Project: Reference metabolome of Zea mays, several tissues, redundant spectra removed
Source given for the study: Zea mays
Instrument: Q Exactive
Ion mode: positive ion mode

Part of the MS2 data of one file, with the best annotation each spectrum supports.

MsmsSpectrum(spectrumId=1, parentMz=591.5822, precursorCharge="1+", collisionEnergy=27.5, moz=[407.3319,308.2943,284.2945,262.2520,154.1213,151.8064,147.1166,142.1226,128.1071,120.0803,119.0851,114.0914,109.1010,107.0853,105.0694,97.1010,95.0854,93.0696,91.0539,83.0855,81.0695,79.0538,72.0443,70.9760,69.0699,67.0542,57.0700,55.0545], i=[23,964,165,27,30,26,28,55,98,35,28,168,49,38,31,27,142,55,34,53,197,49,1000,23,228,127,54,236], ion=["","C20H38NO+","C18H38NO+","","","","","C8H16NO+","C7H14NO+","","","C6H12NO+","C8H13+","","","","C7H11+","C7H9+","","C6H11+","C6H9+","C6H7+","C3H6NO+","","C5H9+","C5H7+","C4H9+","C4H7+"])
-> The ion is C38H75N2O2+.

MsmsSpectrum(spectrumId=2, parentMz=592.2023, precursorCharge="1+", collisionEnergy=27.5, moz=[430.1490,412.1378,386.1587,384.1426,369.0968,351.0849,325.1061,323.0907,308.0667,297.1109,293.0800,291.0646,280.0732,265.0852,263.0696,250.0617,245.0437,237.0905,235.0749,222.0670,205.0646,201.0534,151.0387,147.0438,137.0596,97.0282,85.0283,62.0602], i=[335,179,292,145,116,284,392,1000,250,120,141,190,141,457,311,152,232,308,256,114,179,333,175,139,222,116,155,263], ion=["C22H24NO8+","C22H22NO7+","C21H24NO6+","C21H22NO6+","C20H17O7+","C20H15O6+","C19H17O5+","C19H15O5+","C18H12O5+•","C18H17O4+","C18H13O4+","C18H11O4+","C17H12O4+•","C17H13O3+","C17H11O3+","C16H10O3+•","C13H9O5+","C16H13O2+","C16H11O2+","C15H10O2+•","C15H9O+","C12H9O3+","C8H7O3+","C9H7O2+","C8H9O2+","C5H5O2+","C4H5O2+","C2H8NO+"])
-> Ion formula probably C28H34NO13+.

MsmsSpectrum(spectrumId=3, parentMz=592.4930, precursorCharge="1+", collisionEnergy=27.5, moz=[295.2260,277.2155,263.2365,161.1325,147.1163,139.1115,137.0959,135.1166,133.1009,123.1165,121.1008,119.0853,109.1010,107.0853,105.0698,97.0646,95.0853,95.0489,93.0697,91.0540,83.0854,83.0490,81.0697,79.0540,69.0698,67.0542,55.0545,55.0181], i=[638,586,113,110,118,105,260,129,163,104,304,251,390,263,230,124,858,126,642,295,113,118,833,521,531,1000,379,133], ion=["C18H31O3+","C18H29O2+","C18H31O+","C12H17+","C11H15+","C9H15O+","C9H13O+","C10H15+","C10H13+","C9H15+","C9H13+","C9H11+","C8H13+","C8H11+","C8H9+","C6H9O+","C7H11+","C6H7O+","C7H9+","C7H7+","C6H11+","C5H7O+","C6H9+","C6H7+","C5H9+","C5H7+","C4H7+","C3H3O+"])
-> Ion C36H66NO5+, likely [M+NH4]+ of C36H62O5; structure open.

MsmsSpectrum(spectrumId=4, parentMz=592.4934, precursorCharge="1+", collisionEnergy=27.5, moz=[295.2262,277.2158,151.1114,137.0960,135.1165,133.1012,121.1010,119.0854,117.0696,109.1010,109.0645,107.0853,105.0696,99.0802,97.1009,97.0648,95.0854,95.0490,93.0697,91.0541,83.0489,81.0697,81.0334,79.0541,71.0854,69.0698,67.0543,55.0545], i=[1000,751,178,208,102,89,184,141,62,239,65,194,108,93,60,87,359,239,484,145,119,382,300,323,134,236,499,233], ion=["C18H31O3+","C18H29O2+","C10H15O+","C9H13O+","C10H15+","C10H13+","C9H13+","C9H11+","C9H9+","C8H13+","C7H9O+","C8H11+","C8H9+","C6H11O+","C7H13+","C6H9O+","C7H11+","C6H7O+","C7H9+","C7H7+","C5H7O+","C6H9+","C5H5O+","C6H7+","C5H11+","C5H9+","C5H7+","C4H7+"])
-> Ion C36H66NO5+, likely [M+NH4]+ of C36H62O5; structure open.

MsmsSpectrum(spectrumId=5, parentMz=593.1861, precursorCharge="1+", collisionEnergy=27.5, moz=[301.1062,215.0699,207.0648,197.0593,177.0545,175.0384,173.0596,162.0548,151.0392,149.0595,147.0439,146.0599,145.0647,145.0283,144.0569,131.0489,127.0388,124.0389,119.0491,109.0282,107.0490,103.0388,99.0440,97.0282,91.0539,85.0283,81.0334,69.0335], i=[42,97,86,71,132,58,255,129,43,207,115,96,73,69,73,562,121,42,86,61,1000,43,40,67,66,129,100,105], ion=["C17H17O5+","C13H11O3+","C11H11O4+","C13H9O2+","C10H9O3+","C10H7O3+","C11H9O2+","","C8H7O3+","C9H9O2+","C9H7O2+","","C10H9O+","C9H5O2+","","C9H7O+","C6H7O3+","","C8H7O+","C6H5O2+","C7H7O+","C4H7O3+","C5H7O2+","C5H5O2+","C7H7+","C4H5O2+","C5H5O+","C4H5O+"])
-> The ion is C28H33O14+.

MsmsSpectrum(spectrumId=6, parentMz=593.2491, precursorCharge="1+", collisionEnergy=27.5, moz=[417.2014,329.1016,302.1093,301.1064,286.0828,273.1122,271.0598,270.0850,269.0804,265.1539,255.0641,254.0572,243.0647,241.0853,226.0616,213.0905,211.0754,209.0595,198.0678,181.0643,177.0540,153.0701,152.0623,147.0441,145.0282,137.0596,117.0332], i=[59,208,40,1000,66,45,86,32,291,44,33,53,49,133,87,64,28,84,59,128,201,69,27,30,197,63,83], ion=["C22H29N2O6+","C18H17O6+","","C17H17O5+","","C16H17O4+","C15H11O5+","","C16H13O4+","C14H21N2O3+","","","C14H11O4+","C15H13O3+","","C14H13O2+","","C14H9O2+","","C13H9O+","C10H9O3+","C12H9+","","","C9H5O2+","C8H9O2+","C8H5O+"])
-> Ion C32H37N2O9+, likely [M+H]+ of C32H36N2O9; structure open.

MsmsSpectrum(spectrumId=7, parentMz=593.2492, precursorCharge="1+", collisionEnergy=27.5, moz=[417.2000,329.1009,301.1064,286.0831,273.1111,271.0589,270.0861,269.0803,265.1550,254.0566,243.0655,241.0853,226.0619,213.0903,209.0595,198.0670,181.0642,177.0542,153.0695,152.0614,145.0279,137.0596,117.0334], i=[59,230,1000,57,56,107,39,282,33,48,44,136,76,44,93,73,140,159,53,21,164,81,75], ion=["C22H29N2O6+","C18H17O6+","C17H17O5+","","C16H17O4+","C15H11O5+","","C16H13O4+","","","C14H11O4+","C15H13O3+","","C14H13O2+","C14H9O2+","","C13H9O+","C10H9O3+","C12H9+","","C9H5O2+","C8H9O2+","C8H5O+"])
-> Ion C32H37N2O9+, likely [M+H]+ of C32H36N2O9; structure open. Class: Stilbenes.

MsmsSpectrum(spectrumId=8, parentMz=593.4771, precursorCharge="1+", collisionEnergy=27.5, moz=[277.2150,273.9161,258.1512,242.2176,213.1484,195.1384,149.1321,147.1175,146.8647,135.1167,133.1006,121.1009,109.1011,107.0854,95.0854,95.0488,93.0698,91.0541,83.0855,83.0489,81.0698,79.0538,79.0500,69.0700,67.0542,59.8892,55.9007,55.0545], i=[86,67,80,70,133,488,293,84,72,79,132,120,122,462,559,88,656,125,101,84,1000,488,65,145,660,65,53,139], ion=["C18H29O2+","","","","C12H21O3+","C12H19O2+","C11H17+","C11H15+","","C10H15+","C10H13+","C9H13+","C8H13+","C8H11+","C7H11+","C6H7O+","C7H9+","C7H7+","C6H11+","C5H7O+","C6H9+","C6H7+","","C5H9+","C5H7+","","","C4H7+"])
-> Ion formula probably C36H65O6+.

MsmsSpectrum(spectrumId=9, parentMz=595.1440, precursorCharge="1+", collisionEnergy=27.5, moz=[577.1323,429.1175,385.0906,359.0750,341.0645,237.0753,193.0493,150.0266,149.0232,139.0388,121.0281,65.0386], i=[134,48,131,21,37,169,659,24,1000,42,28,57], ion=["C30H25O12+","C22H21O9+","C20H17O8+","","","C12H13O5+","C10H9O4+","","C8H5O3+","C7H7O3+","","C5H5+"])
-> The ion is C30H27O13+.

MsmsSpectrum(spectrumId=10, parentMz=595.1654, precursorCharge="1+", collisionEnergy=27.5, moz=[577.1564,559.1451,541.1334,529.1348,523.1229,511.1235,499.1240,487.1218,481.1107,475.1198,457.1141,439.1024,427.1013,421.0916,409.0909,391.0801,379.0799,367.0800,355.0807,351.0860,339.0858,338.0782,337.0700,336.0618,325.0701,324.0632,310.0475,151.0388], i=[252,414,324,236,267,305,311,266,192,205,189,194,290,231,793,276,462,569,736,293,217,229,691,193,1000,301,184,479], ion=["","C27H27O13+","C27H25O12+","C26H25O12+","C27H23O11+","C26H23O11+","C25H23O11+","C24H23O11+","C25H21O10+","","","","C22H19O9+","","","","","C20H15O7+","C19H15O7+","C20H15O6+","C19H15O6+","C19H14O6+•","C19H13O6+","C19H12O6+•","C18H13O6+","C18H12O6+•","C17H10O6+•","C8H7O3+"])
-> The ion is C27H31O15+.

MsmsSpectrum(spectrumId=11, parentMz=597.2180, precursorCharge="1+", collisionEnergy=27.5, moz=[225.0758,209.0805,191.0690,181.0853,181.0494,177.0543,163.0755,162.0547,153.0907,149.0595,145.0279,137.0593,134.0360,125.0596,121.0646,107.0491,106.0412,103.0540,97.0646,97.0283,95.0490,93.0697,93.0333,91.0541,85.0283,75.0440,65.0386,55.0181], i=[78,1000,71,281,228,459,75,485,242,970,87,134,90,178,676,81,633,136,75,71,160,143,231,315,142,78,87,70], ion=["C11H13O5+","C11H13O4+","C11H11O3+","C10H13O3+","C9H9O4+","C10H9O3+","C10H11O2+","","C9H13O2+","C9H9O2+","C9H5O2+","C8H9O2+","","C7H9O2+","C8H9O+","C7H7O+","C7H6O+•","C8H7+","C6H9O+","C5H5O2+","C6H7O+","C7H9+","C6H5O+","C7H7+","C4H5O2+","C3H7O2+","C5H5+","C3H3O+"])
-> Ion formula probably C28H37O14+.
Candidates for C28H36O14 [M+H]+, with the chance of each: COC(=O)C1=COC(OCC2=CCC3C(C(=O)OC)=COC(OC4OC(CO)C(O)C(O)C4O)C23)C2C(CO)=CCC12, p=14%; something else, p=86%

MsmsSpectrum(spectrumId=12, parentMz=598.3793, precursorCharge="1+", collisionEnergy=27.5, moz=[430.1856,401.2884,383.2775,239.2365,145.0488,130.0496,127.0387,109.1009,109.0284,99.0438,97.1008,97.0283,95.0852,85.1009,85.0281,84.0443,83.0853,81.0697,81.0335,73.0282,71.0856,71.0490,69.0334,67.0542,57.0701,55.0545,55.0180,53.0388], i=[55,671,458,98,204,66,1000,93,651,996,77,569,287,177,276,149,182,240,596,72,385,182,380,211,608,73,199,74], ion=["","C22H41O6+","","C16H31O+","C6H9O4+","","C6H7O3+","C8H13+","C6H5O2+","C5H7O2+","C7H13+","C5H5O2+","C7H11+","C6H13+","C4H5O2+","","C6H11+","C6H9+","C5H5O+","C3H5O2+","C5H11+","C4H7O+","C4H5O+","C5H7+","C4H9+","C4H7+","C3H3O+","C4H5+"])
-> Ion C28H56NO12+, likely [M+NH4]+ of C28H52O12; structure open.

MsmsSpectrum(spectrumId=13, parentMz=598.3795, precursorCharge="1+", collisionEnergy=27.5, moz=[401.2887,383.2781,239.2363,145.0495,127.0387,123.1162,109.1009,109.0283,101.0232,99.0438,97.1009,97.0283,95.0853,85.1010,85.0283,84.0442,83.0853,81.0696,81.0333,71.0855,69.0698,69.0335,67.0542,57.0701,57.0337,55.0545,55.0181,53.0388], i=[789,424,224,213,712,85,182,318,90,163,73,517,343,254,1000,83,159,235,525,461,125,760,160,660,159,96,146,79], ion=["C22H41O6+","","C16H31O+","C6H9O4+","C6H7O3+","C9H15+","C8H13+","C6H5O2+","C4H5O3+","C5H7O2+","C7H13+","C5H5O2+","C7H11+","C6H13+","C4H5O2+","","C6H11+","C6H9+","C5H5O+","C5H11+","C5H9+","C4H5O+","C5H7+","C4H9+","C3H5O+","C4H7+","C3H3O+","C4H5+"])
-> The ion is C28H56NO12+.

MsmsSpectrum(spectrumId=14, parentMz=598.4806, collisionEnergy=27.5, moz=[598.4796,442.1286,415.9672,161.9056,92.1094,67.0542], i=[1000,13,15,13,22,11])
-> Unassigned.

MsmsSpectrum(spectrumId=15, parentMz=599.3187, precursorCharge="1+", collisionEnergy=27.5, moz=[340.2924,339.2887,265.2520,155.0101,149.1321,135.1165,123.1165,121.1010,111.1166,109.1011,109.0282,107.0855,98.9840,97.1010,97.0646,95.0853,93.0697,85.1012,83.0854,81.0697,81.0333,79.0541,71.0854,69.0699,67.0543,57.0701,57.0337,55.0545], i=[58,1000,49,139,29,78,28,107,34,84,31,64,312,134,29,229,127,26,274,238,40,82,52,418,209,152,128,313], ion=["","C21H39O3+","C18H33O+","C3H8O5P+","","C10H15+","","C9H13+","","C8H13+","","C8H11+","H4O4P+","C7H13+","","C7H11+","C7H9+","","C6H11+","C6H9+","C5H5O+","C6H7+","C5H11+","C5H9+","C5H7+","C4H9+","C3H5O+","C4H7+"])
-> Lipid LPI 18:1 (C27H51O12P, [M+H]+); chains and positions are not fixed.

MsmsSpectrum(spectrumId=16, parentMz=599.3190, precursorCharge="1+", collisionEnergy=27.5, moz=[340.2918,339.2888,155.0100,149.1321,135.1167,123.1166,121.1011,111.1168,109.1011,107.0852,98.9840,97.1010,97.0647,95.0853,93.0697,85.1010,83.0854,81.0698,81.0334,79.0541,71.0854,69.0699,67.0543,57.0701,57.0337,55.0545], i=[64,1000,56,32,71,29,94,31,98,98,135,135,48,210,138,28,252,239,23,114,68,489,205,175,198,341], ion=["","C21H39O3+","C3H8O5P+","","C10H15+","","C9H13+","","C8H13+","C8H11+","H4O4P+","C7H13+","C6H9O+","C7H11+","C7H9+","","C6H11+","C6H9+","","C6H7+","C5H11+","C5H9+","C5H7+","C4H9+","C3H5O+","C4H7+"])
-> Lipid LPI 18:1 (C27H51O12P, [M+H]+); chains and positions are not fixed.

MsmsSpectrum(spectrumId=17, parentMz=599.4046, precursorCharge="1+", collisionEnergy=27.5, moz=[306.2047,137.0595,122.0359], i=[36,1000,51], ion=["","C8H9O2+",""])
-> The ion is C35H55N2O6+.

MsmsSpectrum(spectrumId=18, parentMz=600.2914, precursorCharge="1+", collisionEnergy=27.5, moz=[600.2903,454.2537,366.1535,275.1743,274.1904,204.1017,203.1176,148.0472,147.0438,119.0489,97.0282,91.0540,72.0807], i=[250,80,24,23,21,342,42,22,1000,240,80,73,137], ion=["C31H42N3O9+ (precursor)","C22H36N3O7+","","","","C12H14NO2+","C12H15N2O+","","C9H7O2+","C8H7O+","C5H5O2+","C7H7+","C4H10N+"])
-> Ion C31H42N3O9+, likely [M+H]+ of C31H41N3O9; structure open. Class: Organooxygen compounds.

MsmsSpectrum(spectrumId=19, parentMz=603.2542, precursorCharge="1+", collisionEnergy=27.5, moz=[603.2538,265.1542,248.1283,178.0579,177.0544,149.0597,146.0315,145.0283,135.0439,117.0333,89.0384,72.0807], i=[42,194,33,37,1000,97,23,786,25,249,58,42], ion=["C30H39N2O11+ (precursor)","C14H21N2O3+","","","C10H9O3+","C9H9O2+","","C9H5O2+","","C8H5O+","C7H5+","C4H10N+"])
-> The ion is C30H39N2O11+.

MsmsSpectrum(spectrumId=20, parentMz=603.2552, precursorCharge="1+", collisionEnergy=27.5, moz=[441.2009,427.2067,291.1332,265.1540,178.0576,177.0542,149.0595,146.0314,145.0282,135.0439,117.0332,89.0383], i=[72,64,23,104,28,1000,109,23,817,27,292,76], ion=["C24H29N2O6+","C20H31N2O8+","","C14H21N2O3+","","C10H9O3+","C9H9O2+","","C9H5O2+","","C8H5O+","C7H5+"])
-> Ion C30H39N2O11+, likely [M+H]+ of C30H38N2O11; structure open.
Candidates for C30H38N2O11 [M+H]+, with the chance of each: COc1cc(C=CC(=O)NCCCCNC(=O)C=Cc2ccc(OC3OC(CO)C(O)C(O)C3O)c(OC)c2)ccc1O (in silico), p=16%; something else, p=84%

MsmsSpectrum(spectrumId=21, parentMz=603.3347, precursorCharge="1+", collisionEnergy=27.5, moz=[603.3340,442.2862,441.2813,423.2711,401.2259,339.3516,220.8349,203.0522,107.0857,95.0859,81.0696,69.0700,67.0543,55.0545], i=[1000,8,196,151,7,6,7,58,10,9,8,12,7,10], ion=["C28H52NaO12+ (precursor)","","C22H42NaO7+","C22H40NaO6+","","","","C6H12NaO6+","C8H11+","C7H11+","C6H9+","C5H9+","","C4H7+"])
-> Ion C28H52NaO12+, likely [M+Na]+ of C28H52O12; structure open.

MsmsSpectrum(spectrumId=22, parentMz=604.2233, precursorCharge="1+", collisionEnergy=27.5, moz=[478.1329,334.0918,316.0809,270.0749,208.0601,190.0496,181.0491,177.0541,167.0698,162.0547,148.0480,147.0438,134.0598,127.0388,119.0488,109.0283,101.0595,97.0282,85.0283,81.0334,70.0649,69.0335], i=[56,32,36,23,69,121,91,26,22,1000,37,56,22,64,21,93,25,52,60,90,25,53], ion=["","","","","C10H10NO4+","C10H8NO3+","C9H9O4+","","","C9H8NO2+","","C9H7O2+","","C6H7O3+","","C6H5O2+","","C5H5O2+","C4H5O2+","C5H5O+","","C4H5O+"])
-> The ion is best explained as C26H38NO15+.
